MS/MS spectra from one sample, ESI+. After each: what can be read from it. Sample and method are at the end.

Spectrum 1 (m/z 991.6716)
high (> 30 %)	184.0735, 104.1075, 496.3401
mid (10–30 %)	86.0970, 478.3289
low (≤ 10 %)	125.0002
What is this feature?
Composition C48H101N2O14P2+; not identified further. Likely class: Glycerophospholipids. Confidence 0.98. Retention time: 10.2 min.
Peak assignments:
- m/z 86.0970 C5H12N+
- m/z 104.1075 C5H14NO+
- m/z 125.0002 C2H6O4P+
- m/z 184.0735 C5H15NO4P+
- m/z 478.3289 C28H46O6+•
- m/z 496.3401 C24H51NO7P+

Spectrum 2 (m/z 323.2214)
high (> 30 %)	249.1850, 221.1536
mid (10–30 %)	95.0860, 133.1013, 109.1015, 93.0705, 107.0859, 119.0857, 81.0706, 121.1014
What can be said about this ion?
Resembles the [M+H-H2O]+ spectrum of Walleminone (C=C1CC(O)C(O)C(C)C(=O)CC2C1CC2(C)C, m/z 235.1693); the precursor differs by +C4H8O2. That gives C19H31O4+. Treat the relationship as a lead only. Retention time: 10.3 min.
Peak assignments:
- m/z 81.0706 C6H9+
- m/z 93.0705 C7H9+
- m/z 95.0860 C7H11+
- m/z 107.0859 C8H11+
- m/z 109.1015 C8H13+
- m/z 119.0857 C9H11+
- m/z 121.1014 C9H13+
- m/z 221.1536 C14H21O2+
- m/z 249.1850 C16H25O2+ loss of C3H6O2

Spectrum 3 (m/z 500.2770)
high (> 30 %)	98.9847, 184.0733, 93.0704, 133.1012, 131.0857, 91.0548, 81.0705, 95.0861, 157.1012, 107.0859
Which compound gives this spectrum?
Composition C25H43NO7P+; not identified further. Likely class: Glycerophospholipids. Confidence 0.94. Retention time: 10.5 min.
Peak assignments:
- m/z 81.0705 C6H9+
- m/z 91.0548 C7H7+
- m/z 93.0704 C7H9+
- m/z 95.0861 C7H11+
- m/z 98.9847 H4O4P+
- m/z 107.0859 C8H11+
- m/z 131.0857 C10H11+
- m/z 157.1012 C12H13+
- m/z 184.0733 C5H15NO4P+

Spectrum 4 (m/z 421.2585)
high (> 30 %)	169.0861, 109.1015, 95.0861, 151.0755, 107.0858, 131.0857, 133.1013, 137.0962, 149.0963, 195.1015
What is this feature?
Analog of 5-[2-(furan-3-yl)ethyl]-8-hydroxy-5,6,8a-trimethyl-3,4,4a,6,7,8-hexahydronaphthalene-1-carboxylic acid (CC1CC(O)C2(C)C(C(=O)O)=CCCC2C1(C)CCc1ccoc1); mass difference +88.0524, +C4H8O2. Formula C24H36O6, [M+H]+. The scaffold is a hypothesis. Retention time: 10.5 min.
Peak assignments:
- m/z 95.0861 C7H11+
- m/z 107.0858 C8H11+
- m/z 109.1015 C8H13+
- m/z 131.0857 C10H11+
- m/z 149.0963 C10H13O+
- m/z 151.0755 C9H11O2+
- m/z 169.0861 C9H13O3+
- m/z 195.1015 C11H15O3+

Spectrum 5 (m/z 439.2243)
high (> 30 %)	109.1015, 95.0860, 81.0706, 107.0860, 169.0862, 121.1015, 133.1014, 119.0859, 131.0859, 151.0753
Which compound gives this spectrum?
Ion formula probably C25H36KO4+. Another ion of the same compound would help confirm this. Confidence 0.61. Retention time: 10.5 min.
Peak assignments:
- m/z 81.0706 C6H9+
- m/z 95.0860 C7H11+
- m/z 107.0860 C8H11+
- m/z 109.1015 C8H13+
- m/z 119.0859 C9H11+
- m/z 121.1015 C9H13+
- m/z 131.0859 C10H11+
- m/z 151.0753 C9H11O2+
- m/z 169.0862 C9H13O3+

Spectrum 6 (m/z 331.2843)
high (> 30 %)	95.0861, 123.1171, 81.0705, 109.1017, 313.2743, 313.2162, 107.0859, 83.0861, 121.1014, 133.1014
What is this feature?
Composition C19H39O4+; not identified further. Confidence 0.91. Retention time: 10.6 min.
Peak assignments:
- m/z 81.0705 C6H9+
- m/z 83.0861 C6H11+
- m/z 95.0861 C7H11+
- m/z 107.0859 C8H11+
- m/z 109.1017 C8H13+
- m/z 121.1014 C9H13+
- m/z 123.1171 C9H15+
- m/z 313.2743 C19H37O3+ loss of H2O

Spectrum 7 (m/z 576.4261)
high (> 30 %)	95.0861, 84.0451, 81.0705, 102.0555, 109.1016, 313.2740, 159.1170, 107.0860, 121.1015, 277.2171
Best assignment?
Composition C34H58NO6+; not identified further. Confidence 0.99. Retention time: 10.6 min.
Peak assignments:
- m/z 81.0705 C6H9+
- m/z 84.0451 C4H6NO+
- m/z 95.0861 C7H11+
- m/z 102.0555 C4H8NO2+
- m/z 107.0860 C8H11+
- m/z 109.1016 C8H13+
- m/z 121.1015 C9H13+
- m/z 277.2171 C18H29O2+
- m/z 313.2740 C19H37O3+

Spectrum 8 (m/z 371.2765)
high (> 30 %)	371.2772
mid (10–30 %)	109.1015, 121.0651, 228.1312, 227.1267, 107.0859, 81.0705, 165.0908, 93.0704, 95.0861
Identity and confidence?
C19H40NaO5+; most likely C19H40O5 as [M+Na]+. No structure assigned. Another ion of the same compound would help confirm this. Confidence 0.92. Retention time: 10.7 min.
Peak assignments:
- m/z 81.0705 C6H9+
- m/z 93.0704 C7H9+
- m/z 95.0861 C7H11+
- m/z 107.0859 C8H11+
- m/z 109.1015 C8H13+
- m/z 121.0651 C8H9O+
- m/z 227.1267 C10H20NaO4+
- m/z 371.2772 C19H40NaO5+ (precursor)

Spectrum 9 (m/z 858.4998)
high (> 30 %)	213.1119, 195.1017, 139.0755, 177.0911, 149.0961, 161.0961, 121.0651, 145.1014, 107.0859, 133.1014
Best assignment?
C47H72NO13+; most likely C47H68O13 as [M+NH4]+. No structure assigned. Confidence 0.95. Retention time: 10.9 min.
Peak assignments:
- m/z 107.0859 C8H11+
- m/z 121.0651 C8H9O+
- m/z 139.0755 C8H11O2+
- m/z 149.0961 C10H13O+
- m/z 161.0961 C11H13O+
- m/z 177.0911 C11H13O2+
- m/z 195.1017 C11H15O3+
- m/z 213.1119 C11H17O4+

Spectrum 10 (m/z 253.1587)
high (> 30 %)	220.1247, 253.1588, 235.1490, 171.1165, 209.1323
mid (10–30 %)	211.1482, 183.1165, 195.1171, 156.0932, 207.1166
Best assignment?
Composition C18H21O+; not identified further. Confidence 0.99. Retention time: 11.0 min.
Peak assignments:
- m/z 156.0932 C12H12+•
- m/z 171.1165 C13H15+ loss of C5H6O
- m/z 183.1165 C14H15+ loss of C4H6O
- m/z 195.1171 C15H15+ loss of C3H6O
- m/z 207.1166 C16H15+ loss of C2H6O
- m/z 209.1323 C16H17+ loss of C2H4O
- m/z 211.1482 C16H19+ loss of C2H2O
- m/z 220.1247 C17H16+•
- m/z 235.1490 C18H19+ loss of H2O
- m/z 253.1588 C18H21O+ (precursor)

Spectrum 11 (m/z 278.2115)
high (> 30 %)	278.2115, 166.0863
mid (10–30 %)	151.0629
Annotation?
C17H27NO2, seen as [M+H]+; assigned to 2-Ethylhexyl 4-(dimethylamino)benzoate, CCCCC(CC)COC(=O)c1ccc(N(C)C)cc1. Likely class: Benzene and substituted derivatives. Confidence 0.93. Retention time: 11.1 min.
Peak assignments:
- m/z 151.0629 C8H9NO2+•
- m/z 166.0863 C9H12NO2+ (piece *OC(=O)c1ccc(N(C)C)cc1)
- m/z 278.2115 C17H28NO2+ (precursor)
Chance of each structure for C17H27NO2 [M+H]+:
- 93% 2-Ethylhexyl 4-(dimethylamino)benzoate, CCCCC(CC)COC(=O)c1ccc(N(C)C)cc1
- 7% other

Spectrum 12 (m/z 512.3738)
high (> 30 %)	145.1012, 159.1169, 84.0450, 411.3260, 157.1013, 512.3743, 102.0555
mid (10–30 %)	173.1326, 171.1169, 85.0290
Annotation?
Composition C32H50NO4+; not identified further. Confidence 0.98. Retention time: 11.2 min.
Peak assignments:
- m/z 84.0450 C4H6NO+
- m/z 85.0290 C4H5O2+
- m/z 102.0555 C4H8NO2+
- m/z 157.1013 C12H13+
- m/z 171.1169 C13H15+
- m/z 173.1326 C13H17+
- m/z 411.3260 C28H43O2+
- m/z 512.3743 C32H50NO4+ (precursor)

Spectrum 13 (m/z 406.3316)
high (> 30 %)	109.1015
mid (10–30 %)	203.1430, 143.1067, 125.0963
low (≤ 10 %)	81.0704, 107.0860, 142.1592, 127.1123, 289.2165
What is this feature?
C25H44NO3+; most likely C25H40O3 as [M+NH4]+. No structure assigned. Confidence 0.86. Retention time: 11.2 min.
Peak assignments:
- m/z 81.0704 C6H9+
- m/z 107.0860 C8H11+
- m/z 109.1015 C8H13+
- m/z 125.0963 C8H13O+
- m/z 127.1123 C8H15O+
- m/z 143.1067 C8H15O2+
- m/z 203.1430 C14H19O+
- m/z 289.2165 C19H29O2+

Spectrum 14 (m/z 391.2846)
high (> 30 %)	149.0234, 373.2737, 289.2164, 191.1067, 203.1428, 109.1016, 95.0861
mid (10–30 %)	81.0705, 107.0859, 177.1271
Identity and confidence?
Composition C24H39O4+; not identified further. Confidence 0.99. Retention time: 11.2 min.
Peak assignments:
- m/z 81.0705 C6H9+
- m/z 95.0861 C7H11+
- m/z 107.0859 C8H11+
- m/z 109.1016 C8H13+
- m/z 149.0234 C8H5O3+
- m/z 177.1271 C12H17O+
- m/z 191.1067 C12H15O2+
- m/z 203.1428 C14H19O+
- m/z 289.2164 C19H29O2+
- m/z 373.2737 C24H37O3+ loss of H2O

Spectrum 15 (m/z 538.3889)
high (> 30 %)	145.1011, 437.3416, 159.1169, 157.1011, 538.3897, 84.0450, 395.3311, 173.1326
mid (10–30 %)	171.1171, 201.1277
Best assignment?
Ion formula probably C34H52NO4+. Confidence 0.85. Retention time: 11.5 min.
Peak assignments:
- m/z 84.0450 C4H6NO+
- m/z 157.1011 C12H13+
- m/z 171.1171 C13H15+
- m/z 173.1326 C13H17+
- m/z 201.1277 C14H17O+
- m/z 395.3311 C28H43O+
- m/z 437.3416 C30H45O2+
- m/z 538.3897 C34H52NO4+ (precursor)

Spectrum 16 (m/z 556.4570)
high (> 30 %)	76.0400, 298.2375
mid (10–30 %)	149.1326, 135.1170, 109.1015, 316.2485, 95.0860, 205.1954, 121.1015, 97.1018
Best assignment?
C32H62NO6+; most likely C32H61NO6 as [M+H]+. No structure assigned. Confidence 0.98. Retention time: 12.4 min.
Peak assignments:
- m/z 76.0400 C2H6NO2+
- m/z 95.0860 C7H11+
- m/z 97.1018 C7H13+
- m/z 109.1015 C8H13+
- m/z 121.1015 C9H13+
- m/z 135.1170 C10H15+
- m/z 149.1326 C11H17+
- m/z 205.1954 C15H25+
- m/z 316.2485 C17H34NO4+
Chance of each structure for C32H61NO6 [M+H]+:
- 14% CC(C)CCCCCCCCCC(O)CC(=O)OC(CCCCCCCCCC(C)C)CC(=O)NCC(=O)O (in silico)
- 86% other

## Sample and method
Source given for the study: environmental samples
Instrument: Q Exactive
Preparation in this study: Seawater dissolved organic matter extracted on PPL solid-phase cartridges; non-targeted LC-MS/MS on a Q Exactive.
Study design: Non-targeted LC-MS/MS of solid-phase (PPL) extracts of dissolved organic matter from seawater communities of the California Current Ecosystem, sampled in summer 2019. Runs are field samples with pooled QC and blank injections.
Extract: PPL solid-phase extraction
Setting: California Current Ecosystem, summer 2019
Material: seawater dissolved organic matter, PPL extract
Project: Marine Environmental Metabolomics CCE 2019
Keywords: Metabolomics, Dissolved Organic Matter, DOM, Environmental Metabolomics, California Current Ecosystem
MassIVE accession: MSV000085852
